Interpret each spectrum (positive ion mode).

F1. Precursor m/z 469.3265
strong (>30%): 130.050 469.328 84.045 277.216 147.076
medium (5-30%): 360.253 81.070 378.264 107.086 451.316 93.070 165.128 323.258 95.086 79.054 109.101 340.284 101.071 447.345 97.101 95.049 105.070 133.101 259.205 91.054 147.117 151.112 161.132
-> Ion C25H45N2O6+, likely [M+H]+ of C25H44N2O6; structure open. Likely class: Carboxylic acids and derivatives. (p = 0.90). tR 638 s.
Annotated peaks: 469.328: C25H45N2O6+ precursor | 451.316: C25H43N2O5+ (loss of H2O) | 378.264: C22H36NO4+ (loss of C3H9NO2) | 360.253: C22H34NO3+ (loss of C3H11NO3) | 340.284: C20H38NO3+ (loss of C5H7NO3) | 323.258: C20H35O3+ (loss of C5H10N2O3) | 277.216: C18H29O2+ (loss of C7H16N2O4) | 259.205: C18H27O+ | 165.128: C11H17O+ | 161.132: C12H17+ | 151.112: C10H15O+ | 147.117: C11H15+ | 147.076: C5H11N2O3+ | 133.101: C10H13+ | 130.050: C5H8NO3+ | 109.101: C8H13+ | 107.086: C8H11+ | 105.070: C8H9+ | 101.071: C4H9N2O+ | 97.101: C7H13+ | 95.086: C7H11+ | 95.049: C6H7O+ | 93.070: C7H9+ | 91.054: C7H7+ | 84.045: C4H6NO+ | 81.070: C6H9+ | 79.054: C6H7+

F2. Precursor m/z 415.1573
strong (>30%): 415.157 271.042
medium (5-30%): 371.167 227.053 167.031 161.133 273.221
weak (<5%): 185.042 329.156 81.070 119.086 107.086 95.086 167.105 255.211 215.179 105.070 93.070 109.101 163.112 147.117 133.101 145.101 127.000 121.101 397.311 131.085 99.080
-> Ion C17H28NaO10+, likely [M+Na]+ of C17H28O10; structure open. (p = 0.97). tR 638 s.
Annotated peaks: 415.157: C17H28NaO10+ precursor | 371.167: C16H28NaO8+ (loss of CO2) | 329.156: C14H26NaO7+ (loss of C3H2O3) | 271.042: C9H12NaO8+ (loss of C8H16O2) | 227.053: C8H12NaO6+ (loss of C9H16O4) | 185.042: C6H10NaO5+ | 167.105: C8H16NaO2+ | 167.031: C6H8NaO4+ | 161.133: C12H17+ | 119.086: C9H11+ | 109.101: C8H13+ | 107.086: C8H11+ | 105.070: C8H9+ | 95.086: C7H11+ | 93.070: C7H9+ | 81.070: C6H9+
Chance of each structure for C17H28O10 [M+Na]+: CCCCCCCC(=O)OC1OC(COC(=O)CC(=O)O)C(O)C(O)C1O (in silico): 0.12 | other: 0.88

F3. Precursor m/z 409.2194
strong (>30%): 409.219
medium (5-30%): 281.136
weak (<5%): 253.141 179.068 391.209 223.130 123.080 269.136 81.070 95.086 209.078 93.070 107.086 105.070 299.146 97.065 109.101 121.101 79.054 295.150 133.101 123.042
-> Ion C20H34NaO7+, likely [M+Na]+ of C20H34O7; structure open. (p = 0.99). tR 640 s.
Annotated peaks: 409.219: C20H34NaO7+ precursor | 391.209: C20H32NaO6+ (loss of H2O) | 299.146: C13H24NaO6+ (loss of C7H10O) | 281.136: C13H22NaO5+ (loss of C7H12O2) | 269.136: C12H22NaO5+ (loss of C8H12O2) | 253.141: C12H22NaO4+ (loss of C8H12O3) | 223.130: C11H20NaO3+ (loss of C9H14O4) | 209.078: C9H14NaO4+ | 179.068: C8H12NaO3+ | 123.080: C8H11O+ | 107.086: C8H11+ | 105.070: C8H9+ | 97.065: C6H9O+ | 95.086: C7H11+ | 93.070: C7H9+ | 81.070: C6H9+

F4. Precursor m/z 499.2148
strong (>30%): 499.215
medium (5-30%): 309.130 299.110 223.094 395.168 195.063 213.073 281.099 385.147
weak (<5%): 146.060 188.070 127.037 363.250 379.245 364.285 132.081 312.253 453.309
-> Ion C22H36NaO11+, likely [M+Na]+ of C22H36O11; structure open. Likely class: Carboxylic acids and derivatives. (p = 0.98). tR 643 s.
Annotated peaks: 499.215: C22H36NaO11+ precursor | 395.168: C18H28NaO8+ (loss of C4H8O3) | 385.147: C16H26NaO9+ (loss of C6H10O2) | 309.130: C14H22NaO6+ (loss of C8H14O5) | 299.110: C12H20NaO7+ | 281.099: C12H18NaO6+ | 223.094: C10H16NaO4+ | 213.073: C8H14NaO5+ | 195.063: C8H12NaO4+ | 127.037: C4H8NaO3+
Chance of each structure for C22H36O11 [M+Na]+: CCOC(=O)CC(C)OC(=O)CC(C)OC(=O)CC(C)OC(=O)CC(C)OC(=O)CC(C)O (in silico): 0.20 | other: 0.80

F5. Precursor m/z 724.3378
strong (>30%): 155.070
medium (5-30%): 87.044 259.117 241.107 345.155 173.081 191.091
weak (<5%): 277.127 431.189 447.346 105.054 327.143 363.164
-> Ion C32H54NO17+, likely [M+NH4]+ of C32H50O17; structure open. Likely class: Carboxylic acids and derivatives. (p = 1.00). tR 646 s.
Annotated peaks: 345.155: C16H25O8+ | 277.127: C12H21O7+ | 259.117: C12H19O6+ | 241.107: C12H17O5+ | 191.091: C8H15O5+ | 173.081: C8H13O4+ | 155.070: C8H11O3+ | 87.044: C4H7O2+
Chance of each structure for C32H50O17 [M+NH4]+: CC(O)CC(=O)OC(C)CC(=O)OC(C)CC(=O)OC(C)CC(=O)OC(C)CC(=O)OC(C)CC(=O)OC(C)CC(=O)OC(C)CC(=O)O (in silico): 0.24 | other: 0.76

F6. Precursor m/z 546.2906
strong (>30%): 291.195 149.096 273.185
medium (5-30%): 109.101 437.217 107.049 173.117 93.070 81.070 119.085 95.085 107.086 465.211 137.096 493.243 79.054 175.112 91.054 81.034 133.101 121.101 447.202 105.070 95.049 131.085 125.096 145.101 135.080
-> Ion C26H44NO11+, likely [M+NH4]+ of C26H40O11; structure open. (p = 0.97). tR 647 s.
Annotated peaks: 493.243: C26H37O9+ (loss of 2 H2O + NH3) | 465.211: C24H33O9+ (loss of C2H11NO2) | 447.202: C24H31O8+ (loss of C2H13NO3) | 437.217: C23H33O8+ (loss of C3H11NO3) | 291.195: C18H27O3+ | 273.185: C18H25O2+ | 175.112: C12H15O+ | 173.117: C9H17O3+ | 149.096: C10H13O+ | 145.101: C11H13+ | 137.096: C9H13O+ | 135.080: C9H11O+ | 133.101: C10H13+ | 131.085: C10H11+ | 125.096: C8H13O+ | 121.101: C9H13+ | 119.085: C9H11+ | 109.101: C8H13+ | 107.086: C8H11+ | 107.049: C7H7O+ | 105.070: C8H9+ | 95.085: C7H11+ | 95.049: C6H7O+ | 93.070: C7H9+ | 91.054: C7H7+ | 81.070: C6H9+ | 81.034: C5H5O+ | 79.054: C6H7+

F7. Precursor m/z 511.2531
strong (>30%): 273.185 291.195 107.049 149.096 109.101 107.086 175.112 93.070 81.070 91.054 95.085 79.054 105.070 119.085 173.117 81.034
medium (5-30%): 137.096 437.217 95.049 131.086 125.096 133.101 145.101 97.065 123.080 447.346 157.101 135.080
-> The ion is C26H39O10+. (p = 0.96). tR 648 s.
Annotated peaks: 437.217: C23H33O8+ (loss of C3H6O2) | 291.195: C18H27O3+ | 273.185: C18H25O2+ | 175.112: C12H15O+ | 173.117: C9H17O3+ | 157.101: C12H13+ | 149.096: C10H13O+ | 145.101: C11H13+ | 137.096: C9H13O+ | 135.080: C9H11O+ | 133.101: C10H13+ | 131.086: C10H11+ | 125.096: C8H13O+ | 123.080: C8H11O+ | 119.085: C9H11+ | 109.101: C8H13+ | 107.086: C8H11+ | 107.049: C7H7O+ | 105.070: C8H9+ | 97.065: C6H9O+ | 95.085: C7H11+ | 95.049: C6H7O+ | 93.070: C7H9+ | 91.054: C7H7+ | 81.070: C6H9+ | 81.034: C5H5O+ | 79.054: C6H7+

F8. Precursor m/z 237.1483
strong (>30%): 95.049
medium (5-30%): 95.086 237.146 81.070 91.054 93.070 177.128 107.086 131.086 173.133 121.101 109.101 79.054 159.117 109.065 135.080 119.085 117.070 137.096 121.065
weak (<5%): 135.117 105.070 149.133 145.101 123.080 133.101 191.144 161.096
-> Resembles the [M+H-H2O]+ spectrum of FA 18:3;O2 (m/z 293.2111); the precursor differs by -C4H8. Ion formula C14H21O3+. The scaffold is a hypothesis. tR 656 s.
Annotated peaks: 237.146: C14H21O3+ precursor | 177.128: C12H17O+ (loss of C2H4O2) | 159.117: C12H15+ (loss of C2H6O3) | 145.101: C11H13+ (loss of C3H8O3) | 137.096: C9H13O+ (loss of C5H8O2) | 135.117: C10H15+ (loss of C4H6O3) | 135.080: C9H11O+ (loss of C5H10O2) | 133.101: C10H13+ (loss of C4H8O3) | 131.086: C10H11+ (loss of C4H10O3) | 123.080: C8H11O+ (loss of C6H10O2) | 121.101: C9H13+ (loss of C5H8O3) | 121.065: C8H9O+ (loss of C6H12O2) | 119.085: C9H11+ (loss of C5H10O3) | 117.070: C9H9+ (loss of C5H12O3) | 109.101: C8H13+ (loss of C6H8O3) | 109.065: C7H9O+ (loss of C7H12O2) | 107.086: C8H11+ (loss of C6H10O3) | 105.070: C8H9+ (loss of C6H12O3) | 95.086: C7H11+ (loss of C7H10O3) | 95.049: C6H7O+ (loss of C8H14O2) | 93.070: C7H9+ (loss of C7H12O3) | 91.054: C7H7+ (loss of C7H14O3) | 81.070: C6H9+ (loss of C8H12O3) | 79.054: C6H7+ (loss of C8H14O3)

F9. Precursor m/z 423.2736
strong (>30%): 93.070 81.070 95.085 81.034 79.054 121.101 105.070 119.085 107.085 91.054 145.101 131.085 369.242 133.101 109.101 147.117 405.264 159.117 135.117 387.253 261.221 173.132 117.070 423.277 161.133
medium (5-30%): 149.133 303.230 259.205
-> The ion is C24H39O6+. (p = 0.99). tR 660 s.
Annotated peaks: 423.277: C24H39O6+ precursor | 405.264: C24H37O5+ (loss of H2O) | 387.253: C24H35O4+ (loss of 2 H2O) | 369.242: C24H33O3+ (loss of 3 H2O) | 303.230: C20H31O2+ (loss of C4H8O4) | 261.221: C18H29O+ (loss of C6H10O5) | 259.205: C18H27O+ (loss of C6H12O5) | 173.132: C13H17+ | 161.133: C12H17+ | 159.117: C12H15+ | 149.133: C11H17+ | 147.117: C11H15+ | 145.101: C11H13+ | 135.117: C10H15+ | 133.101: C10H13+ | 131.085: C10H11+ | 121.101: C9H13+ | 119.085: C9H11+ | 117.070: C9H9+ | 109.101: C8H13+ | 107.085: C8H11+ | 105.070: C8H9+ | 95.085: C7H11+ | 93.070: C7H9+ | 91.054: C7H7+ | 81.070: C6H9+ | 81.034: C5H5O+ | 79.054: C6H7+

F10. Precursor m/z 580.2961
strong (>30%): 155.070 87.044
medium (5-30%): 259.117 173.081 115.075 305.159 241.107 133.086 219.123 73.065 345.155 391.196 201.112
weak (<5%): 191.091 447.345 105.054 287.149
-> Ion C26H46NO13+, likely [M+NH4]+ of C26H42O13; structure open. Likely class: Carboxylic acids and derivatives. (p = 0.99). tR 663 s.
Annotated peaks: 391.196: C18H31O9+ (loss of C8H15NO4) | 345.155: C16H25O8+ | 305.159: C14H25O7+ | 259.117: C12H19O6+ | 241.107: C12H17O5+ | 219.123: C10H19O5+ | 201.112: C10H17O4+ | 173.081: C8H13O4+ | 155.070: C8H11O3+ | 133.086: C6H13O3+ | 115.075: C6H11O2+ | 87.044: C4H7O2+ | 73.065: C4H9O+
Chance of each structure for C26H42O13 [M+NH4]+: CCOC(=O)CC(C)OC(=O)CC(C)OC(=O)CC(C)OC(=O)CC(C)OC(=O)CC(C)OC(=O)CC(C)O (in silico): 0.20 | other: 0.80

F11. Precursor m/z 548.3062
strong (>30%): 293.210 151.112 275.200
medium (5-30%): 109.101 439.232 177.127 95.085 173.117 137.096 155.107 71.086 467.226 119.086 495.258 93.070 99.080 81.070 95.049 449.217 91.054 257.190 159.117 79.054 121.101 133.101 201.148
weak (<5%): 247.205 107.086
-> Ion C26H46NO11+, likely [M+NH4]+ of C26H42O11; structure open. (p = 0.96). tR 663 s.
Annotated peaks: 495.258: C26H39O9+ (loss of 2 H2O + NH3) | 467.226: C24H35O9+ (loss of C2H11NO2) | 449.217: C24H33O8+ (loss of C2H13NO3) | 439.232: C23H35O8+ (loss of C3H11NO3) | 293.210: C18H29O3+ | 275.200: C18H27O2+ | 257.190: C18H25O+ | 247.205: C17H27O+ | 201.148: C11H21O3+ | 177.127: C12H17O+ | 173.117: C9H17O3+ | 159.117: C12H15+ | 155.107: C9H15O2+ | 151.112: C10H15O+ | 137.096: C9H13O+ | 133.101: C10H13+ | 121.101: C9H13+ | 119.086: C9H11+ | 109.101: C8H13+ | 107.086: C8H11+ | 99.080: C6H11O+ | 95.085: C7H11+ | 95.049: C6H7O+ | 93.070: C7H9+ | 91.054: C7H7+ | 81.070: C6H9+ | 79.054: C6H7+ | 71.086: C5H11+

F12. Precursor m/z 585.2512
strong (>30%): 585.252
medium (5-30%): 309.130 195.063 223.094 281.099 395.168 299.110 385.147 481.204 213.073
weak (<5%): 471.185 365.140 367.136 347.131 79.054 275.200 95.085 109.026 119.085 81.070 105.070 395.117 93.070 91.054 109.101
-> Ion C26H42NaO13+, likely [M+Na]+ of C26H42O13; structure open. Likely class: Carboxylic acids and derivatives. (p = 0.99). tR 663 s.
Annotated peaks: 585.252: C26H42NaO13+ precursor | 481.204: C22H34NaO10+ (loss of C4H8O3) | 395.168: C18H28NaO8+ (loss of C8H14O5) | 385.147: C16H26NaO9+ | 367.136: C16H24NaO8+ | 347.131: C13H24NaO9+ | 309.130: C14H22NaO6+ | 299.110: C12H20NaO7+ | 281.099: C12H18NaO6+ | 223.094: C10H16NaO4+ | 213.073: C8H14NaO5+ | 195.063: C8H12NaO4+
Chance of each structure for C26H42O13 [M+Na]+: CCOC(=O)CC(C)OC(=O)CC(C)OC(=O)CC(C)OC(=O)CC(C)OC(=O)CC(C)OC(=O)CC(C)O (in silico): 0.15 | other: 0.85

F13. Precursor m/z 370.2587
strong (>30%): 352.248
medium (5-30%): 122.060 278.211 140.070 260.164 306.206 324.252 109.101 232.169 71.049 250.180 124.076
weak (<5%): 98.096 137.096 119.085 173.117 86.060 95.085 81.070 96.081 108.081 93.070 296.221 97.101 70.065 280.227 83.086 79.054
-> Ion C20H36NO5+, likely [M+H]+ of C20H35NO5; structure open. (p = 0.96). tR 663 s.
Annotated peaks: 352.248: C20H34NO4+ (loss of H2O) | 324.252: C19H34NO3+ (loss of CH2O2) | 306.206: C18H28NO3+ (loss of C2H8O2) | 278.211: C17H28NO2+ (loss of C3H8O3) | 250.180: C15H24NO2+ (loss of C5H12O3) | 173.117: C9H17O3+ (loss of C11H19NO2) | 140.070: C7H10NO2+ | 137.096: C9H13O+ | 124.076: C7H10NO+ | 122.060: C7H8NO+ | 119.085: C9H11+ | 109.101: C8H13+ | 98.096: C6H12N+ | 86.060: C4H8NO+ | 71.049: C4H7O+

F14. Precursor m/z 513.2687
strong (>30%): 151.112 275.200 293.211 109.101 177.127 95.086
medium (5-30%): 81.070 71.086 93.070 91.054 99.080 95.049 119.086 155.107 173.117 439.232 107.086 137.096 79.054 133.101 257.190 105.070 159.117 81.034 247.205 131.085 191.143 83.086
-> The ion is C26H41O10+. Likely class: Carboxylic acids and derivatives. (p = 0.92). tR 664 s.
Annotated peaks: 439.232: C23H35O8+ (loss of C3H6O2) | 293.211: C18H29O3+ | 275.200: C18H27O2+ | 257.190: C18H25O+ | 247.205: C17H27O+ | 191.143: C13H19O+ | 177.127: C12H17O+ | 173.117: C9H17O3+ | 159.117: C12H15+ | 155.107: C9H15O2+ | 151.112: C10H15O+ | 137.096: C9H13O+ | 133.101: C10H13+ | 131.085: C10H11+ | 119.086: C9H11+ | 109.101: C8H13+ | 107.086: C8H11+ | 105.070: C8H9+ | 99.080: C6H11O+ | 95.086: C7H11+ | 95.049: C6H7O+ | 93.070: C7H9+ | 91.054: C7H7+ | 83.086: C6H11+ | 81.070: C6H9+ | 81.034: C5H5O+ | 79.054: C6H7+ | 71.086: C5H11+

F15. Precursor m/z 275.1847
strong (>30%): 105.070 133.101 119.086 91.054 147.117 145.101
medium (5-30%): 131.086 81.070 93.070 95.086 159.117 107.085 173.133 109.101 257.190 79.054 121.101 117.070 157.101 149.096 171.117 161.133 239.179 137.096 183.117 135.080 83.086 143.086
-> Ion C14H27O5+, likely [M+H]+ of C14H26O5; structure open. (p = 0.76). tR 669 s.
Annotated peaks: 173.133: C13H17+ (loss of CH10O5) | 171.117: C13H15+ (loss of CH12O5) | 161.133: C12H17+ (loss of C2H10O5) | 159.117: C12H15+ (loss of C2H12O5) | 157.101: C12H13+ (loss of C2H14O5) | 149.096: C10H13O+ (loss of C4H14O4) | 147.117: C11H15+ (loss of C3H12O5) | 145.101: C11H13+ (loss of C3H14O5) | 143.086: C11H11+ (loss of C3H16O5) | 137.096: C9H13O+ (loss of C5H14O4) | 135.080: C9H11O+ (loss of C5H16O4) | 133.101: C10H13+ (loss of C4H14O5) | 131.086: C10H11+ (loss of C4H16O5) | 121.101: C9H13+ (loss of C5H14O5) | 119.086: C9H11+ (loss of C5H16O5) | 117.070: C9H9+ (loss of C5H18O5) | 109.101: C8H13+ (loss of C6H14O5) | 107.085: C8H11+ (loss of C6H16O5) | 105.070: C8H9+ (loss of C6H18O5) | 95.086: C7H11+ (loss of C7H16O5) | 93.070: C7H9+ (loss of C7H18O5) | 91.054: C7H7+ (loss of C7H20O5) | 83.086: C6H11+ (loss of C8H16O5) | 81.070: C6H9+ (loss of C8H18O5) | 79.054: C6H7+ (loss of C8H20O5)

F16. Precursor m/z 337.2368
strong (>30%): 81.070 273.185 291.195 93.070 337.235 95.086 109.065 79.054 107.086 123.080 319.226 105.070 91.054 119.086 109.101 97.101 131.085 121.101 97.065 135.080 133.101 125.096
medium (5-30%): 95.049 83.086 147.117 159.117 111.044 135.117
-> No annotation. tR 673 s.

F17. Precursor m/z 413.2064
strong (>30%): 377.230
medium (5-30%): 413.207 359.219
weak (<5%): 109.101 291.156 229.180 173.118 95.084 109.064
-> Ion C20H35ClNaO5+, likely [M+Na]+ of C20H35ClO5; structure open. (p = 0.96). tR 679 s.
Annotated peaks: 413.207: C20H35ClNaO5+ precursor | 377.230: C20H34NaO5+ (loss of HCl) | 109.101: C8H13+
Chance of each structure for C20H35ClO5 [M+Na]+: CCCCC(O)C(O)C=CC1C(O)CC(Cl)C1CCCCCCC(=O)O (in silico): 0.13 | CC(O)CCCC(O)C=CC1C(O)CC(Cl)C1CCCCCCC(=O)O: 0.05 | other: 0.82

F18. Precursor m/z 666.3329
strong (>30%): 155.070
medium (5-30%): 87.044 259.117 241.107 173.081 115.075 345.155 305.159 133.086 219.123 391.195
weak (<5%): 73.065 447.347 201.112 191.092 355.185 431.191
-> Ion C30H52NO15+, likely [M+NH4]+ of C30H48O15; structure open. Likely class: Carboxylic acids and derivatives. (p = 0.99). tR 680 s.
Annotated peaks: 391.195: C18H31O9+ | 345.155: C16H25O8+ | 305.159: C14H25O7+ | 259.117: C12H19O6+ | 241.107: C12H17O5+ | 219.123: C10H19O5+ | 173.081: C8H13O4+ | 155.070: C8H11O3+ | 133.086: C6H13O3+ | 115.075: C6H11O2+ | 87.044: C4H7O2+ | 73.065: C4H9O+
Chance of each structure for C30H48O15 [M+NH4]+: CCOC(=O)CC(C)OC(=O)CC(C)OC(=O)CC(C)OC(=O)CC(C)OC(=O)CC(C)OC(=O)CC(C)OC(=O)CC(C)O (in silico): 0.14 | other: 0.86

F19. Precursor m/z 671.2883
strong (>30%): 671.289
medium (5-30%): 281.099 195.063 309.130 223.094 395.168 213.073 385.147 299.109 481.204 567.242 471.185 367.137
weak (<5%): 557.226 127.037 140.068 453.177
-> Ion C30H48NaO15+, likely [M+Na]+ of C30H48O15; structure open. Likely class: Carboxylic acids and derivatives. (p = 0.97). tR 680 s.
Annotated peaks: 671.289: C30H48NaO15+ precursor | 481.204: C22H34NaO10+ (loss of C8H14O5) | 395.168: C18H28NaO8+ | 385.147: C16H26NaO9+ | 309.130: C14H22NaO6+ | 299.109: C12H20NaO7+ | 281.099: C12H18NaO6+ | 223.094: C10H16NaO4+ | 213.073: C8H14NaO5+ | 195.063: C8H12NaO4+ | 127.037: C4H8NaO3+

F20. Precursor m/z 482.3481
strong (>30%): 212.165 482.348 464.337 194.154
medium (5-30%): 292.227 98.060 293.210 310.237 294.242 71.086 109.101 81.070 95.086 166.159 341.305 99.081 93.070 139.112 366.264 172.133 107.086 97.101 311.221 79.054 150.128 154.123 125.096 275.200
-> Level 4: C27H47NO6 | [M+H]+. tR 694 s.
Annotated peaks: 482.348: C27H48NO6+ precursor | 464.337: C27H46NO5+ (loss of H2O) | 366.264: C21H36NO4+ (loss of C6H12O2) | 341.305: C21H41O3+ (loss of C6H7NO3) | 311.221: C18H31O4+ (loss of C9H17NO2) | 310.237: C18H32NO3+ (loss of C9H16O3) | 294.242: C18H32NO2+ (loss of C9H16O4) | 293.210: C18H29O3+ (loss of C9H19NO3) | 292.227: C18H30NO2+ (loss of C9H18O4) | 275.200: C18H27O2+ | 212.165: C12H22NO2+ | 194.154: C12H20NO+ | 172.133: C9H18NO2+ | 166.159: C11H20N+ | 154.123: C9H16NO+ | 150.128: C10H16N+ | 139.112: C9H15O+ | 125.096: C8H13O+ | 109.101: C8H13+ | 107.086: C8H11+ | 99.081: C6H11O+ | 98.060: C5H8NO+ | 97.101: C7H13+ | 95.086: C7H11+ | 93.070: C7H9+ | 81.070: C6H9+ | 79.054: C6H7+ | 71.086: C5H11+

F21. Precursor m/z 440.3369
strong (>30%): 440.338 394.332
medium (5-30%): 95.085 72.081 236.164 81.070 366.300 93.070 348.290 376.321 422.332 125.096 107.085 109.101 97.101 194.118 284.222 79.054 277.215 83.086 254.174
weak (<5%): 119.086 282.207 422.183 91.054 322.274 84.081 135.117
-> The ion is C25H46NO5+. (p = 0.97). tR 697 s.
Annotated peaks: 440.338: C25H46NO5+ precursor | 394.332: C24H44NO3+ (loss of CH2O2) | 376.321: C24H42NO2+ (loss of CH2O2 + H2O) | 366.300: C22H40NO3+ (loss of C3H6O2) | 348.290: C22H38NO2+ (loss of C3H8O3) | 322.274: C20H36NO2+ (loss of C5H10O3) | 284.222: C16H30NO3+ (loss of C9H16O2) | 282.207: C16H28NO3+ (loss of C9H18O2) | 277.215: C18H29O2+ (loss of C7H17NO3) | 254.174: C14H24NO3+ (loss of C11H22O2) | 236.164: C14H22NO2+ | 194.118: C11H16NO2+ | 135.117: C10H15+ | 125.096: C8H13O+ | 119.086: C9H11+ | 109.101: C8H13+ | 107.085: C8H11+ | 97.101: C7H13+ | 95.085: C7H11+ | 93.070: C7H9+ | 91.054: C7H7+ | 84.081: C5H10N+ | 83.086: C6H11+ | 81.070: C6H9+ | 79.054: C6H7+ | 72.081: C4H10N+

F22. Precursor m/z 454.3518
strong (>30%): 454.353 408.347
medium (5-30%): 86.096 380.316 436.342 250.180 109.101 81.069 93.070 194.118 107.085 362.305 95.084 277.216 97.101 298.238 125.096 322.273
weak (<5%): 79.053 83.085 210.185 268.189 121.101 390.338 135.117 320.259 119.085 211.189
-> Ion C26H48NO5+, likely [M+H]+ of C26H47NO5; structure open. (p = 0.75). tR 703 s.
Annotated peaks: 454.353: C26H48NO5+ precursor | 436.342: C26H46NO4+ (loss of H2O) | 408.347: C25H46NO3+ (loss of CH2O2) | 390.338: C25H44NO2+ (loss of CH2O2 + H2O) | 380.316: C23H42NO3+ (loss of C3H6O2) | 362.305: C23H40NO2+ (loss of C3H8O3) | 322.273: C20H36NO2+ (loss of C6H12O3) | 298.238: C17H32NO3+ (loss of C9H16O2) | 277.216: C18H29O2+ (loss of C8H19NO3) | 250.180: C15H24NO2+ | 210.185: C13H24NO+ | 194.118: C11H16NO2+ | 135.117: C10H15+ | 125.096: C8H13O+ | 121.101: C9H13+ | 109.101: C8H13+ | 107.085: C8H11+ | 97.101: C7H13+ | 93.070: C7H9+ | 86.096: C5H12N+ | 83.085: C6H11+ | 81.069: C6H9+ | 79.053: C6H7+

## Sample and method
Species: Solanum lycopersicum
Mass spectrometer: Q Exactive
This injection: time: 48h; extract: methanol-water (1:1); method: Scherzo column, positive ESI, Q Exactive; material: Seedling
Dataset: Tomato Endophyte Positive Mode
Accession: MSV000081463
